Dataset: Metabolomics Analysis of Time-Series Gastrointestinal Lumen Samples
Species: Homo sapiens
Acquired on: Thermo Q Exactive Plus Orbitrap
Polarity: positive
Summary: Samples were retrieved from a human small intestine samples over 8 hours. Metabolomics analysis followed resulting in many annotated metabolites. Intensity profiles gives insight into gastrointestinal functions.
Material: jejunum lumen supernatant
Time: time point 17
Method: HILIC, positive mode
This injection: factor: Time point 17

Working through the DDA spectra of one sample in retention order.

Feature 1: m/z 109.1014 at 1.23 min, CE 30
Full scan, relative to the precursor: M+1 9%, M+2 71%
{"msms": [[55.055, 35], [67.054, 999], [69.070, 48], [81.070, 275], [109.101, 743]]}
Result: The ion is C8H13+. Confidence 1.00.

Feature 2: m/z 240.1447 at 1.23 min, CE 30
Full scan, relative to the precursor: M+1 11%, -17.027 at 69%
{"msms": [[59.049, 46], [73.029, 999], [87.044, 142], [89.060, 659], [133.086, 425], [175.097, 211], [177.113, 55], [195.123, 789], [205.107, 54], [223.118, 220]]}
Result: The ion is C9H22NO6+. Confidence 1.00.

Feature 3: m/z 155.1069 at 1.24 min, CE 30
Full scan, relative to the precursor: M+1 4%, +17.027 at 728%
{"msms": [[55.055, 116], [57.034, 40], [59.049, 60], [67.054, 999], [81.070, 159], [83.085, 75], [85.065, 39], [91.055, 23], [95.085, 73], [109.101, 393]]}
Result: C9H15O2+; most likely C9H14O2 as [M+H]+. No structure assigned. Confidence 0.90.

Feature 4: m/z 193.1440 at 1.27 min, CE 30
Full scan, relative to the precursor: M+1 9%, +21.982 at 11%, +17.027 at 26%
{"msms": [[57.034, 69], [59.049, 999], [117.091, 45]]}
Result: C9H21O4+; most likely C9H20O4 as [M+H]+. No structure assigned. Class: Organooxygen compounds. Confidence 0.98.
Chance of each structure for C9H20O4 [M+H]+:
  2-[2-(2-hydroxypropoxy)propoxy]propan-1-ol, CC(O)COC(C)COC(C)CO (11%)
  3-[3-(3-hydroxypropoxy)propoxy]propan-1-ol, OCCCOCCCOCCCO (11%)
  1-[2-(2-hydroxypropoxy)propoxy]propan-2-ol, CC(O)COCC(C)OCC(C)O (5%)
  not listed (73%)

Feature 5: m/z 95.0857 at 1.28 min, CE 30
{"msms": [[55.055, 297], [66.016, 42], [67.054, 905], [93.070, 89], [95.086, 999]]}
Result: The ion is C7H11+. Confidence 0.99.

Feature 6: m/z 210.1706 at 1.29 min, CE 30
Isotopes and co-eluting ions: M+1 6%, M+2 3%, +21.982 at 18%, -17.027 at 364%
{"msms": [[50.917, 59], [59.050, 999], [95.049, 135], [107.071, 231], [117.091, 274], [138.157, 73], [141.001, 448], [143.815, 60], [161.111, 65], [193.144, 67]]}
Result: C9H24NO4+; most likely C9H20O4 as [M+NH4]+. No structure assigned. Class: Organooxygen compounds. Confidence 0.94.

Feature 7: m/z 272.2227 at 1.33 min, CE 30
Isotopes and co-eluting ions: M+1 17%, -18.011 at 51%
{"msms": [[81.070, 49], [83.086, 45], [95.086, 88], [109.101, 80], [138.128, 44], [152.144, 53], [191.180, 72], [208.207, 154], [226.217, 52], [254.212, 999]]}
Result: C15H30NO3+; most likely C15H29NO3 as [M+H]+. No structure assigned. Confidence 0.98.
Chance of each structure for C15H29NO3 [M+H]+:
  15-amino-15-oxopentadecanoic acid, NC(=O)CCCCCCCCCCCCCC(=O)O (in silico) (16%)
  not listed (84%)

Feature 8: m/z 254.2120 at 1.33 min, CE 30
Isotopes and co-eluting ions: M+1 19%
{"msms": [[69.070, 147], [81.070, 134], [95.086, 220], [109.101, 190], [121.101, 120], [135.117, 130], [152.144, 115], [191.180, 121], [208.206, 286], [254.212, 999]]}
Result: The ion is C15H28NO2+. Confidence 0.99.

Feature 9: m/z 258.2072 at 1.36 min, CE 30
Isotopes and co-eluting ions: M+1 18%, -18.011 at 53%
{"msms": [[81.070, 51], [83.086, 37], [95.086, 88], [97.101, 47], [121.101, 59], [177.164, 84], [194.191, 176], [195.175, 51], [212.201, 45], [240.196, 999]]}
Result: C14H28NO3+; most likely C14H27NO3 as [M+H]+. No structure assigned. Class: Fatty Acyls. Confidence 0.99.
Chance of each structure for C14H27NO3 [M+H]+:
  14-amino-14-oxotetradecanoic acid, NC(=O)CCCCCCCCCCCCC(=O)O (in silico) (12%)
  14-amino-7-oxotetradecanoic acid, NCCCCCCCC(=O)CCCCCC(=O)O (6%)
  not listed (82%)

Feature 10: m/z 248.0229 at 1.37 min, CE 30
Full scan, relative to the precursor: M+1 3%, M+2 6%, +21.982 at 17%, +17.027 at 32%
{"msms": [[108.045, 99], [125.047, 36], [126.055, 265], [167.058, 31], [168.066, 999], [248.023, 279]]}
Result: The ion is C8H10NO6S+. Class: Organic sulfuric acids and derivatives. Confidence 1.00.

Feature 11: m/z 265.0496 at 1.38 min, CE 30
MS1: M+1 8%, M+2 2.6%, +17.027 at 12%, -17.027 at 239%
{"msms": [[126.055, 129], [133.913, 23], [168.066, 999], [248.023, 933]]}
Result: C8H13N2O6S+; most likely C8H9NO6S as [M+NH4]+. No structure assigned. Class: Organic sulfuric acids and derivatives. Confidence 1.00.
Chance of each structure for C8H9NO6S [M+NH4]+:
  (5-acetamido-2-hydroxyphenyl) hydrogen sulfate, CC(=O)Nc1ccc(O)c(OS(=O)(=O)O)c1 (17%)
  CC(=O)Nc1ccc(OS(=O)(=O)O)c(O)c1 (in silico) (11%)
  4-(acetylamino)-3-hydroxyphenyl hydrogen sulfate, CC(=O)Nc1ccc(OS(=O)(=O)O)cc1O (5%)
  not listed (67%)

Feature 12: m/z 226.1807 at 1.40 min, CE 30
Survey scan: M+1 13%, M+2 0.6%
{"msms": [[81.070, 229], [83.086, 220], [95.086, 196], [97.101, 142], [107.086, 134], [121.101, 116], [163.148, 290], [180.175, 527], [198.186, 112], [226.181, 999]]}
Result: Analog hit: FA 13:1;O2 | [M+H-H2O]+ | delta -0.9840 | +HN -O. 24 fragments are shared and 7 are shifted. That gives C13H24NO2+. Most simply O replaced by NH (such as acid to amide), position undetermined. The link is tentative.

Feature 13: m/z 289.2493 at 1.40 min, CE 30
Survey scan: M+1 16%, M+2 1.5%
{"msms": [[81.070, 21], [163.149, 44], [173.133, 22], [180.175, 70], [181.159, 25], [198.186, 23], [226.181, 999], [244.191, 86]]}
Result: Ion formula probably C15H33N2O3+. Confidence 0.61.

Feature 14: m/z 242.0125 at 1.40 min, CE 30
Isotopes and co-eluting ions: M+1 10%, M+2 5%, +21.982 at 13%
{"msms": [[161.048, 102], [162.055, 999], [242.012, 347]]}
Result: C9H8NO5S+; most likely C9H7NO5S as [M+H]+. No structure assigned. Confidence 0.99.
Chance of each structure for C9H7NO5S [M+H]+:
  (8-hydroxyquinolin-5-yl) hydrogen sulfate, O=S(=O)(O)Oc1ccc(O)c2ncccc12 (12%)
  not listed (88%)

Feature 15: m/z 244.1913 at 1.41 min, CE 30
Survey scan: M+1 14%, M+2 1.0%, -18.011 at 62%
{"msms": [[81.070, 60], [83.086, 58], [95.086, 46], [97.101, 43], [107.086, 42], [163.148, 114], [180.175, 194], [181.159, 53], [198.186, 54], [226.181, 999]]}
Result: C13H26NO3+; most likely C13H25NO3 as [M+H]+. No structure assigned. Class: Fatty Acyls. Confidence 0.99.
Chance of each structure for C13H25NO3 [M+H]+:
  13-amino-13-oxotridecanoic acid, NC(=O)CCCCCCCCCCCC(=O)O (in silico) (21%)
  not listed (79%)

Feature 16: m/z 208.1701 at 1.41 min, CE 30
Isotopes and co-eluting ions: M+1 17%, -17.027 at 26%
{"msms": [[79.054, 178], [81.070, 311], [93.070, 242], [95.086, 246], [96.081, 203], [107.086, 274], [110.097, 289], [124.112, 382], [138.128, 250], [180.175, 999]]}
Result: The ion is C13H22NO+. Confidence 0.97.

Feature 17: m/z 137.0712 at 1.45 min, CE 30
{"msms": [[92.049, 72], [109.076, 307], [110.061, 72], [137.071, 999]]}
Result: The ion is C7H9N2O+. Confidence 0.99.

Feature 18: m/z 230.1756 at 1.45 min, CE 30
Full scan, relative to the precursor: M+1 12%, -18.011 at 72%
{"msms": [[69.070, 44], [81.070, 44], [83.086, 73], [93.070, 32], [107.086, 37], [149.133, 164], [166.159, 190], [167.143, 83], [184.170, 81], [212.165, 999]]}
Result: C12H24NO3+; most likely C12H23NO3 as [M+H]+. No structure assigned. Confidence 0.98.
Chance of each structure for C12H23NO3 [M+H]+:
  12-amino-12-oxododecanoic acid, NC(=O)CCCCCCCCCCC(=O)O (in silico) (21%)
  not listed (79%)

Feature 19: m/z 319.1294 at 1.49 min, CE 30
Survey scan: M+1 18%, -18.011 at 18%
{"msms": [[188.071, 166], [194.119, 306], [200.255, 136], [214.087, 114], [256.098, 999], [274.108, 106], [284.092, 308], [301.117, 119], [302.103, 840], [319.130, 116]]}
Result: The ion is C16H19N2O5+. Confidence 0.98.

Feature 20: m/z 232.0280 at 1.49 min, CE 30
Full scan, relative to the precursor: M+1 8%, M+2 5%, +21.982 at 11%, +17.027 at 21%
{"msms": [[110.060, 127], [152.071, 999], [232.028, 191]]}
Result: [M+H]+ of C8H9NO5S: Paracetamol sulfate, CC(=O)Nc1ccc(OS(=O)(=O)O)cc1. Class: Organic sulfuric acids and derivatives. Confidence 0.91.
Chance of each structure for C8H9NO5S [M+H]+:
  Paracetamol sulfate, CC(=O)Nc1ccc(OS(=O)(=O)O)cc1 (91%)
  not listed (9%)

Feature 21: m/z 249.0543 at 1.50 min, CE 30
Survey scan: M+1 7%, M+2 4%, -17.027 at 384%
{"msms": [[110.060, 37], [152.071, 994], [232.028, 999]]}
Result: [M+NH4]+ of C8H9NO5S: Paracetamol sulfate, CC(=O)Nc1ccc(OS(=O)(=O)O)cc1. Class: Organic sulfuric acids and derivatives. Confidence 0.96.
Chance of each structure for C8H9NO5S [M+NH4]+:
  Paracetamol sulfate, CC(=O)Nc1ccc(OS(=O)(=O)O)cc1 (96%)
  not listed (4%)

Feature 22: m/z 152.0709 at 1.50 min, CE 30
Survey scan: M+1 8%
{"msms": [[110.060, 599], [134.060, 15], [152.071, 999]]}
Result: The ion is C8H10NO2+. Possibly formed in the source. Confidence 1.00.

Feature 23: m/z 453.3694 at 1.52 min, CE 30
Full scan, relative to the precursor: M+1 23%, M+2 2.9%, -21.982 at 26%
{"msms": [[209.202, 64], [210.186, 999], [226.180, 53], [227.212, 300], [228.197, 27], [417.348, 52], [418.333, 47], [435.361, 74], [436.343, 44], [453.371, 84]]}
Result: Ion formula probably C26H49N2O4+. Confidence 0.85.

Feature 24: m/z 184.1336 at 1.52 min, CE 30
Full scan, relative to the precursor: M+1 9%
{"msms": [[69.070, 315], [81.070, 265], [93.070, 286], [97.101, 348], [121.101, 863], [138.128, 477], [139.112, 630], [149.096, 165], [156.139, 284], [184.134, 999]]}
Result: The ion is C10H18NO2+. Confidence 1.00.

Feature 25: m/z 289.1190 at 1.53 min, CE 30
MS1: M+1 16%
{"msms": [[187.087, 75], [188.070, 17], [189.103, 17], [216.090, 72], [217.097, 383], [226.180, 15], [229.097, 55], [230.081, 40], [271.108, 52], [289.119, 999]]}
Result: The ion is C15H17N2O4+. Confidence 1.00.

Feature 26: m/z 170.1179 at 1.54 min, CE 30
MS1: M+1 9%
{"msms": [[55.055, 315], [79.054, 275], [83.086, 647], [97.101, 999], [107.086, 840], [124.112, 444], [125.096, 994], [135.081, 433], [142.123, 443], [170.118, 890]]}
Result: The ion is C9H16NO2+. Confidence 1.00.

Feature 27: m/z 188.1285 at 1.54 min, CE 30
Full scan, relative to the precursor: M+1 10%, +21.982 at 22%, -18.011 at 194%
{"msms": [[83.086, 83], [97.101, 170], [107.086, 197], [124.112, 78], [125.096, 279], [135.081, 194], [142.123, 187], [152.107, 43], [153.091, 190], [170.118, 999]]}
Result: C9H18NO3+; most likely C9H17NO3 as [M+H]+. No structure assigned. Confidence 0.98.
Chance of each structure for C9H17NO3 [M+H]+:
  9-amino-9-oxononanoic acid, NC(=O)CCCCCCCC(=O)O (33%)
  8-amino-7-oxononanoic acid, CC(N)C(=O)CCCCCC(=O)O (7%)
  8-amino-2-methyl-8-oxooctanoic acid, CC(CCCCCC(N)=O)C(=O)O (5%)
  not listed (55%)

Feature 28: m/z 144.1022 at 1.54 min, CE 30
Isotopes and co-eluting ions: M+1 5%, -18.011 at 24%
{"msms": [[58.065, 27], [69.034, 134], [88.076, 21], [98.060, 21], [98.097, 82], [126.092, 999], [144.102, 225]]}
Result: The ion is C7H14NO2+. Confidence 1.00.

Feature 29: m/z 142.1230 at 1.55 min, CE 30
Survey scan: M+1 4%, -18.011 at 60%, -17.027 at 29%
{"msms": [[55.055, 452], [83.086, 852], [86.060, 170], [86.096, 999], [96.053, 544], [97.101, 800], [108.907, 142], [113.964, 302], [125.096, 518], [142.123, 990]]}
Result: The ion is C8H16NO+. Confidence 0.99.

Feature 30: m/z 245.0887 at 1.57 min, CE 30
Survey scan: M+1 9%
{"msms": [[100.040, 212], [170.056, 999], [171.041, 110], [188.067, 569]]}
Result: C8H13N4O5+; most likely C8H12N4O5 as [M+H]+. No structure assigned. Class: Carboxylic acids and derivatives. Confidence 0.95.
